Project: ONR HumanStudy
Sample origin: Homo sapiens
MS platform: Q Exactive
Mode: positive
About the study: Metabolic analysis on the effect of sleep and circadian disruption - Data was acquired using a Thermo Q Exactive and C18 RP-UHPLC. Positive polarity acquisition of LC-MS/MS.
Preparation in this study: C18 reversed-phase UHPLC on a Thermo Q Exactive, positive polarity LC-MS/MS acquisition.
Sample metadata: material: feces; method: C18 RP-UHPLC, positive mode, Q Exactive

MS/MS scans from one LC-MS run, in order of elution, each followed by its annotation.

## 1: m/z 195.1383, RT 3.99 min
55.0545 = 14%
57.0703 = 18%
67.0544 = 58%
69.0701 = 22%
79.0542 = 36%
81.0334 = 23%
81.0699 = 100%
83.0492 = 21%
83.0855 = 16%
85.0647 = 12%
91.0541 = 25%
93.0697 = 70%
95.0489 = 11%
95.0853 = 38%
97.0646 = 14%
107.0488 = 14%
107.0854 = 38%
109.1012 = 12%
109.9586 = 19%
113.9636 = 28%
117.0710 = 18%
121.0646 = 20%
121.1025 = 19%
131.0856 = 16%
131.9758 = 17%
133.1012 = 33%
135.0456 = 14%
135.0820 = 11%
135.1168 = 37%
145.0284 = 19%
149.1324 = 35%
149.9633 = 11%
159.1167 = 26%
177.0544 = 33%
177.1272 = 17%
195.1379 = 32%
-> Ion formula C12H19O2+; adduct and structure open. (p = 0.92).
Peak assignments: m/z 55.0545 C4H7+; m/z 57.0703 C4H9+; m/z 67.0544 C5H7+; m/z 69.0701 C5H9+; m/z 79.0542 C6H7+; m/z 81.0334 C5H5O+; m/z 81.0699 C6H9+; m/z 83.0492 C5H7O+; m/z 83.0855 C6H11+; m/z 85.0647 C5H9O+; m/z 91.0541 C7H7+; m/z 93.0697 C7H9+; m/z 95.0489 C6H7O+; m/z 95.0853 C7H11+; m/z 97.0646 C6H9O+ (C6H10O lost); m/z 107.0488 C7H7O+ (C5H12O lost); m/z 107.0854 C8H11+ (C4H8O2 lost); m/z 109.1012 C8H13+ (C4H6O2 lost); m/z 117.0710 C9H9+ (C3H10O2 lost); m/z 121.0646 C8H9O+ (C4H10O lost); m/z 131.0856 C10H11+ (C2H8O2 lost); m/z 133.1012 C10H13+ (C2H6O2 lost); m/z 135.1168 C10H15+ (C2H4O2 lost); m/z 149.1324 C11H17+ (CH2O2 lost); m/z 159.1167 C12H15+ (2 H2O lost); m/z 177.1272 C12H17O+ (H2O lost); m/z 195.1379 C12H19O2+ precursor

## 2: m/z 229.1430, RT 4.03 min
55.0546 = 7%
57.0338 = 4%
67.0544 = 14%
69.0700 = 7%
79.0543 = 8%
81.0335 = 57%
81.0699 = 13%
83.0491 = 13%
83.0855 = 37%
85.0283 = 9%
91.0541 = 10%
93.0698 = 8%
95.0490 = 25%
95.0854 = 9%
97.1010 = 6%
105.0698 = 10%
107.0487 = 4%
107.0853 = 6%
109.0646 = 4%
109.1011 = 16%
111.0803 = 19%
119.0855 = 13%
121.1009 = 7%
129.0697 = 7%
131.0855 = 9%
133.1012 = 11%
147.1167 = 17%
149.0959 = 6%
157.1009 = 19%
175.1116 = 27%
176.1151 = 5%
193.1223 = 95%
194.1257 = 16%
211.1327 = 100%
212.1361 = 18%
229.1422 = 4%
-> Ion formula C12H21O4+; adduct and structure open. (p = 1.00).
Peak assignments: m/z 55.0546 C4H7+; m/z 67.0544 C5H7+; m/z 69.0700 C5H9+; m/z 79.0543 C6H7+; m/z 81.0335 C5H5O+; m/z 81.0699 C6H9+; m/z 83.0491 C5H7O+; m/z 83.0855 C6H11+; m/z 85.0283 C4H5O2+; m/z 91.0541 C7H7+; m/z 93.0698 C7H9+; m/z 95.0490 C6H7O+; m/z 95.0854 C7H11+; m/z 97.1010 C7H13+; m/z 105.0698 C8H9+; m/z 107.0853 C8H11+; m/z 109.1011 C8H13+; m/z 111.0803 C7H11O+; m/z 119.0855 C9H11+; m/z 129.0697 C10H9+; m/z 131.0855 C10H11+ (C2H10O4 lost); m/z 133.1012 C10H13+ (C2H8O4 lost); m/z 147.1167 C11H15+ (CH6O4 lost); m/z 157.1009 C12H13+ (H8O4 lost); m/z 175.1116 C12H15O+ (3 H2O lost); m/z 193.1223 C12H17O2+ (2 H2O lost); m/z 211.1327 C12H19O3+ (H2O lost); m/z 229.1422 C12H21O4+ precursor

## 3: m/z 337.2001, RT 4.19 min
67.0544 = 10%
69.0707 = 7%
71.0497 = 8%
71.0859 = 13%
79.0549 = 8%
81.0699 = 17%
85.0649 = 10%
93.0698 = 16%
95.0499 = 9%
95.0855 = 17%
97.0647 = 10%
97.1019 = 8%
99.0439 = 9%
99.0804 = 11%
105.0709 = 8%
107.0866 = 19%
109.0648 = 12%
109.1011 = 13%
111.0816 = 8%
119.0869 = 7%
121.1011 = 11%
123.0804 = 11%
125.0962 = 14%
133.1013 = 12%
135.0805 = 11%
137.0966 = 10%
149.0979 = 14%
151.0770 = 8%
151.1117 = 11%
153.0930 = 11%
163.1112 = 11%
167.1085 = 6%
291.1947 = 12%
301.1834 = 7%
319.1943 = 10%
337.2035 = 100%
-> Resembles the [M+H-H2O]+ spectrum of FA 18:3;O2 (m/z 293.2111); the precursor differs by +CO2. Ion formula C19H29O5+. The formula is firmer than the structure.
Peak assignments: m/z 67.0544 C5H7+; m/z 69.0707 C5H9+; m/z 71.0497 C4H7O+; m/z 79.0549 C6H7+; m/z 81.0699 C6H9+; m/z 85.0649 C5H9O+; m/z 93.0698 C7H9+; m/z 95.0499 C6H7O+; m/z 95.0855 C7H11+; m/z 97.0647 C6H9O+; m/z 97.1019 C7H13+; m/z 99.0439 C5H7O2+; m/z 105.0709 C8H9+; m/z 107.0866 C8H11+; m/z 109.0648 C7H9O+; m/z 109.1011 C8H13+; m/z 111.0816 C7H11O+; m/z 119.0869 C9H11+; m/z 133.1013 C10H13+; m/z 137.0966 C9H13O+; m/z 151.1117 C10H15O+; m/z 163.1112 C11H15O+; m/z 337.2035 C19H29O5+ precursor

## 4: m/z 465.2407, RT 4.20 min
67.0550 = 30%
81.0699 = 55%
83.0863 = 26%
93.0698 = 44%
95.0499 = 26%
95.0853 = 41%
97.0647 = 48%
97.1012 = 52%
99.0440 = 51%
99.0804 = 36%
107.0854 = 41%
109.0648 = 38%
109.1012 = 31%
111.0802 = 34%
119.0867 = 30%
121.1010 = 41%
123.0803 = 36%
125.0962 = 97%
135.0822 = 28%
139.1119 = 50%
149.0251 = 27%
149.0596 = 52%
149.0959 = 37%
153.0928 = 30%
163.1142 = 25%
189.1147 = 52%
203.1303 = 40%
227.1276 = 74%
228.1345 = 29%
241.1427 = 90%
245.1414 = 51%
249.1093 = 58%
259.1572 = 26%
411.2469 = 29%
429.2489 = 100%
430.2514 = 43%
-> C23H38NaO8+; most likely C23H38O8 as [M+Na]+. No structure assigned. This ion alone may not settle the call. (p = 0.91).
Peak assignments: m/z 67.0550 C5H7+; m/z 81.0699 C6H9+; m/z 83.0863 C6H11+; m/z 93.0698 C7H9+; m/z 95.0499 C6H7O+; m/z 95.0853 C7H11+; m/z 97.0647 C6H9O+; m/z 97.1012 C7H13+; m/z 99.0440 C5H7O2+; m/z 99.0804 C6H11O+; m/z 107.0854 C8H11+; m/z 109.0648 C7H9O+; m/z 109.1012 C8H13+; m/z 111.0802 C7H11O+; m/z 119.0867 C9H11+; m/z 139.1119 C9H15O+; m/z 149.0596 C9H9O2+; m/z 227.1276 C12H19O4+; m/z 249.1093 C12H18NaO4+

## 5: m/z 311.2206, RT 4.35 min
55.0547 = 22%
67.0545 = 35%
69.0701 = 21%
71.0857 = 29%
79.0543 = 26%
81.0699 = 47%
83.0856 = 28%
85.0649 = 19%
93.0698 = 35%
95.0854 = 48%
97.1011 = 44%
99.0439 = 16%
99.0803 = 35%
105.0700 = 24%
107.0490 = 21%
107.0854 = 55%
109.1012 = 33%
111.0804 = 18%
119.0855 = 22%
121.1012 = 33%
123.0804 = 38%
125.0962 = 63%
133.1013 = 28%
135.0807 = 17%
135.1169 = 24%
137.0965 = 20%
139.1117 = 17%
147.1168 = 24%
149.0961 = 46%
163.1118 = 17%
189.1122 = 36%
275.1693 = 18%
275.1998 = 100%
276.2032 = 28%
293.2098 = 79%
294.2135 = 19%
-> Ion formula C18H31O4+; adduct and structure open. Class: Fatty Acyls. (p = 1.00).
Peak assignments: m/z 55.0547 C4H7+; m/z 67.0545 C5H7+; m/z 69.0701 C5H9+; m/z 71.0857 C5H11+; m/z 79.0543 C6H7+; m/z 81.0699 C6H9+; m/z 83.0856 C6H11+; m/z 85.0649 C5H9O+; m/z 93.0698 C7H9+; m/z 95.0854 C7H11+; m/z 97.1011 C7H13+; m/z 99.0439 C5H7O2+; m/z 99.0803 C6H11O+; m/z 105.0700 C8H9+; m/z 107.0490 C7H7O+; m/z 107.0854 C8H11+; m/z 109.1012 C8H13+; m/z 111.0804 C7H11O+; m/z 119.0855 C9H11+; m/z 133.1013 C10H13+; m/z 135.1169 C10H15+; m/z 137.0965 C9H13O+; m/z 139.1117 C9H15O+; m/z 147.1168 C11H15+; m/z 163.1118 C11H15O+; m/z 189.1122 C9H17O4+; m/z 275.1998 C18H27O2+ (2 H2O lost); m/z 293.2098 C18H29O3+ (H2O lost)
